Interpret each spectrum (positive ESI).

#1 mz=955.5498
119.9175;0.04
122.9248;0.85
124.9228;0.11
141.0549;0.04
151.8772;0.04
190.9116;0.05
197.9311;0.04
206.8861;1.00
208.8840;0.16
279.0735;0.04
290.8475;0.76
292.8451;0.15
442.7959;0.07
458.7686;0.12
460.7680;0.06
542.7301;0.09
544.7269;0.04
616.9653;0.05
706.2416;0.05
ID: Unknown. Eluted at 175 s.

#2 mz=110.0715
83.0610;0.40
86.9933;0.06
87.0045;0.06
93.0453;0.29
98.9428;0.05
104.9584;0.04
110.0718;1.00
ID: Composition C5H8N3+; not identified further. Possibly formed in the source. (p = 0.99). Eluted at 176 s.
Peak formulas, by exact mass: 83.0610 C4H7N2+ | 93.0453 C5H5N2+ | 110.0718 precursor

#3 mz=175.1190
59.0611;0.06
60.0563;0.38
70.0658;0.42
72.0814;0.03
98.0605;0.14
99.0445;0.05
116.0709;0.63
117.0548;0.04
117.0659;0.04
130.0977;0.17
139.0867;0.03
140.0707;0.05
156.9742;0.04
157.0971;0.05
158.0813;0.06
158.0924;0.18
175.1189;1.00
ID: Level 3: C6H14N4O2 | [M+H]+ | Arginine or isomer | N=C(N)NCCCC(N)C(=O)O. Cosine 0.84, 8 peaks. Eluted at 187 s.
Peak formulas, by exact mass: 70.0658 C4H8N+ | 72.0814 C4H10N+ | 116.0709 C5H10NO2+ | 130.0977 C5H12N3O+ | 158.0924 C6H12N3O2+ | 175.1189 precursor

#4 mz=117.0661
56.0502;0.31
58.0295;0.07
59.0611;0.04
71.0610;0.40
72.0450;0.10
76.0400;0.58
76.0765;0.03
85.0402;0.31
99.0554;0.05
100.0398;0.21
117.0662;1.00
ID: Composition C4H9N2O2+; not identified further. (p = 1.00). Eluted at 187 s.
Peak formulas, by exact mass: 56.0502 C3H6N+ | 58.0295 C2H4NO+ | 59.0611 C2H7N2+ | 71.0610 C3H7N2+ | 72.0450 C3H6NO+ | 76.0400 C2H6NO2+ | 85.0402 C3H5N2O+ | 99.0554 C4H7N2O+ | 100.0398 C4H6NO2+ | 117.0662 precursor

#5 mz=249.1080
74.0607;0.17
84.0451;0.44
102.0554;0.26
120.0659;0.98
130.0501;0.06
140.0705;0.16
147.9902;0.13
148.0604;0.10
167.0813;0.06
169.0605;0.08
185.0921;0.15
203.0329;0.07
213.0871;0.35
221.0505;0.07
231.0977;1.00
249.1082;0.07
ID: [M+H]+ of Glu-Thr (C9H16N2O6); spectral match. CC(O)C(NC(=O)C(N)CCC(=O)O)C(=O)O. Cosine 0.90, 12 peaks. Eluted at 188 s.
Peak formulas, by exact mass: 74.0607 C3H8NO+ | 84.0451 C4H6NO+ | 102.0554 C4H8NO2+ (*C(N)CCC(=O)O) | 120.0659 C4H10NO3+ (*NC(C(=O)O)C(C)O) | 130.0501 C5H8NO3+ (*C(=O)C(N)CCC(=O)O) | 140.0705 C7H10NO2+ | 167.0813 C8H11N2O2+ | 169.0605 C7H9N2O3+ | 185.0921 C8H13N2O3+ | 213.0871 C9H13N2O4+ | 231.0977 C9H15N2O5+ | 249.1082 precursor

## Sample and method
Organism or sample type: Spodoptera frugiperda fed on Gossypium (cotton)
Instrument: Q Exactive
Preparation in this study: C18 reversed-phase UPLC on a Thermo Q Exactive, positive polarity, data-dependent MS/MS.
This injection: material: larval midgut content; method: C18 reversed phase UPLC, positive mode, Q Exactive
Title: Massive Cotton pos gutcontent faeces
Accession: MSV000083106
